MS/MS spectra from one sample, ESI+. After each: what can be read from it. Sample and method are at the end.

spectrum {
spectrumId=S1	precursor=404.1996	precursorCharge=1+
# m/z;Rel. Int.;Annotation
105.068;100.0;C8H9+
121.062;86.6;
93.068;15.9;C7H9+
129.052;14.1;C6H9O3+
106.071;11.2;
111.041;11.2;
147.062;8.9;
119.046;8.9;
122.065;8.1;
83.048;4.9;C5H7O+
85.026;4.3;C4H5O2+
99.042;2.8;
91.052;2.5;
267.119;2.2;
69.032;2.1;
}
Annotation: C22H30NO6+; most likely C22H26O6 as [M+NH4]+. No structure assigned. Confidence 0.96. Retention time: 5.3 min.
Ranked candidates for C22H26O6 [M+NH4]+: 0.47 Cc1ccc(C2OC3COC(c4ccc(C)cc4)OC3C(C(O)CO)O2)cc1; 0.09 Cc1ccc(C2OCC(C(O)C(O)C3COC(c4ccc(C)cc4)O3)O2)cc1; 0.04 Cc1ccccc1C1OC2COC(c3ccccc3C)OC2C(C(O)CO)O1; 0.03 Cc1ccc(C2OCC(C3OC(c4ccc(C)cc4)OC3C(O)CO)O2)cc1; 0.37 something else

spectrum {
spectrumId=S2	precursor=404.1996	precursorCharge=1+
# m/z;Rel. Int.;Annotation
121.062;100.0;C8H9O+
105.068;89.6;C8H9+
93.068;19.2;C7H9+
129.052;13.2;
119.045;11.1;
147.064;10.2;C6H11O4+
111.042;8.2;C6H7O2+
85.026;6.3;
69.035;5.6;
122.065;5.2;
267.115;3.9;
83.047;3.8;
106.072;3.7;
103.052;3.6;
}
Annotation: C22H30NO6+; most likely C22H26O6 as [M+NH4]+. No structure assigned. Confidence 0.97. Retention time: 5.3 min.
Ranked candidates for C22H26O6 [M+NH4]+: 0.47 Cc1ccc(C2OC3COC(c4ccc(C)cc4)OC3C(C(O)CO)O2)cc1; 0.09 Cc1ccc(C2OCC(C(O)C(O)C3COC(c4ccc(C)cc4)O3)O2)cc1; 0.04 Cc1ccccc1C1OC2COC(c3ccccc3C)OC2C(C(O)CO)O1; 0.03 Cc1ccc(C2OCC(C3OC(c4ccc(C)cc4)OC3C(O)CO)O2)cc1; 0.37 something else

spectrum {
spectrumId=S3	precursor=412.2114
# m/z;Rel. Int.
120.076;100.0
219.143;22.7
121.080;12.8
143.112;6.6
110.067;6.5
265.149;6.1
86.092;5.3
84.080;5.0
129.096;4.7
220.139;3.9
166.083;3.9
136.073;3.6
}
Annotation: Unknown. Retention time: 3.7 min.

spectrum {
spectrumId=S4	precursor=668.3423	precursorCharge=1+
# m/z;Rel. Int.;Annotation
129.099;100.0;
245.123;65.1;
136.073;60.7;
344.190;52.5;
217.128;48.5;
120.079;45.3;
218.143;42.1;
491.258;35.5;
84.079;29.1;C5H10N+
247.137;23.5;
172.068;21.4;
411.241;20.9;
219.146;20.3;
86.094;20.2;C5H12N+
335.129;19.0;
144.073;18.6;
201.118;17.7;
478.295;16.4;
345.195;16.2;
246.126;15.0;
233.159;14.8;
331.226;14.1;
244.125;12.7;
577.359;12.5;
173.124;11.8;
273.082;11.7;
411.743;11.5;
589.199;11.1;
}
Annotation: Best formula C36H42FN9O3 as [M+H]+; not identified further. Retention time: 4.3 min.

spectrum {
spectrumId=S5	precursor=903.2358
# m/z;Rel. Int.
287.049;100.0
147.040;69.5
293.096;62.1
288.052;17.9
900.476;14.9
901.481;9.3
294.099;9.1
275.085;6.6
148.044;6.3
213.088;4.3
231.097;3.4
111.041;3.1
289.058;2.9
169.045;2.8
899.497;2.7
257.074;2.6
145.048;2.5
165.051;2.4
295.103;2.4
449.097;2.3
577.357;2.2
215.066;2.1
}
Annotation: No annotation. Retention time: 3.9 min.

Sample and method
Organism: Solanum tuberosum
Instrument: maXis
Preparation in this study: C18 reversed-phase UHPLC on a Bruker maXis Impact, positive polarity, LC-MS and LC-MS/MS.
Method: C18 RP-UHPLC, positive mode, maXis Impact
Study: Food potato 2018
Accession: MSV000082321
